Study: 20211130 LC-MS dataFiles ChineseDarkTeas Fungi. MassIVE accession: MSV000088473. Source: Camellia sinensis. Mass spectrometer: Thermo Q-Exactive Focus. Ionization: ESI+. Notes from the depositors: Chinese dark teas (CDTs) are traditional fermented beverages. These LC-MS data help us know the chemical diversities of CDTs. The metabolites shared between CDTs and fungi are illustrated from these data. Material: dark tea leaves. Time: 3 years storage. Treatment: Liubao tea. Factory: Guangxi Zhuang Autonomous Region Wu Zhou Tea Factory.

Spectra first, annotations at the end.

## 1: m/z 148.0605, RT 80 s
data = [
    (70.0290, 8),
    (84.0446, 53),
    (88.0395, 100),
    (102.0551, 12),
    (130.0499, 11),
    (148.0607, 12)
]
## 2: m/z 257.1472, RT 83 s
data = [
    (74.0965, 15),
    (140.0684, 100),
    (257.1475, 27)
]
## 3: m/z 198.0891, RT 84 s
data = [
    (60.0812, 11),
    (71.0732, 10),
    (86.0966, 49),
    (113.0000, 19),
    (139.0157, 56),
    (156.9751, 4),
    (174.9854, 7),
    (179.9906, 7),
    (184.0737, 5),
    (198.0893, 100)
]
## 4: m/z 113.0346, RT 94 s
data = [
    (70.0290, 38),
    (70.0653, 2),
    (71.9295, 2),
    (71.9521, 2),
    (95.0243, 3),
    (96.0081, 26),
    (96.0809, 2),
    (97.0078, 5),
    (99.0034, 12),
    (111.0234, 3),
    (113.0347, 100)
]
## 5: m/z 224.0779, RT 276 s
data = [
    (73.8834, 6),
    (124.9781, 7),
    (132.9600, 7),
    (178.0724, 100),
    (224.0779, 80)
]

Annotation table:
1 (148.0605): Composition C5H10NO4+; not identified further. Likely class: Carboxylic acids and derivatives.
Annotated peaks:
  148.0607 C5H10NO4+ precursor
  130.0499 C5H8NO3+ (H2O lost)
  102.0551 C4H8NO2+ (CH2O2 lost)
  88.0395 C3H6NO2+ (C2H4O2 lost)
  84.0446 C4H6NO+ (CH2O2 + H2O lost)
  70.0290 C3H4NO+ (C2H6O3 lost)
2 (257.1472): Composition C10H22N2NaO4+; not identified further. Likely class: Carboxylic acids and derivatives.
Annotated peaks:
  257.1475 C10H22N2NaO4+ precursor
  140.0684 C5H11NNaO2+ (C5H11NO2 lost)
  74.0965 C4H12N+ (C6H10NNaO4 lost)
3 (198.0891): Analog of Phosphocholine (C[N+](C)(C)CCOP(=O)([O-])O); mass difference +14.0157, +CH2. Likely C6H16NO4P, observed as [M+H]+. Reads as one more CH2 (methylated form or homolog). The link is tentative.
Annotated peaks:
  198.0893 C6H17NO4P+ precursor
  139.0157 C3H8O4P+ (C3H9N lost)
  113.0000 CH6O4P+ (C5H11N lost)
  86.0966 C5H12N+ (CH5O4P lost)
  60.0812 C3H10N+ (C3H7O4P lost)
4 (113.0346): [M+H]+ of Uracil (C4H4N2O2); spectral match. O=c1cc[nH]c(=O)[nH]1.
Annotated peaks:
  113.0347 C4H5N2O2+ precursor
  96.0081 C4H2NO2+ (NH3 lost)
  95.0243 C4H3N2O+ (H2O lost)
  70.0290 C3H4NO+ (HNCO lost)
5 (224.0779): C8H10N5O3+; most likely C8H9N5O3 as [M+H]+. No structure assigned.
Possible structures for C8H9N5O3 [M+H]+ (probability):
  2-[(6-oxo-1,7-dihydropurin-2-yl)amino]propanoic acid, CC(Nc1nc2nc[nH]c2c(=O)[nH]1)C(=O)O: 0.11
  3-(6-aminopurin-9-yl)-2-hydroxypropanoic acid, Nc1ncnc2c1ncn2CC(O)C(=O)O: 0.07
  O=C(O)C(O)CNc1ncnc2nc[nH]c12 (in silico): 0.06
  2-(3,5-dihydropurin-6-ylideneamino)-3-hydroxypropanoic acid, O=C(O)C(CO)N=C1N=CNC2=NC=NC12: 0.03
  none of these: 0.73
Annotated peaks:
  224.0779 C8H10N5O3+ precursor
  178.0724 C7H8N5O+ (CH2O2 lost)
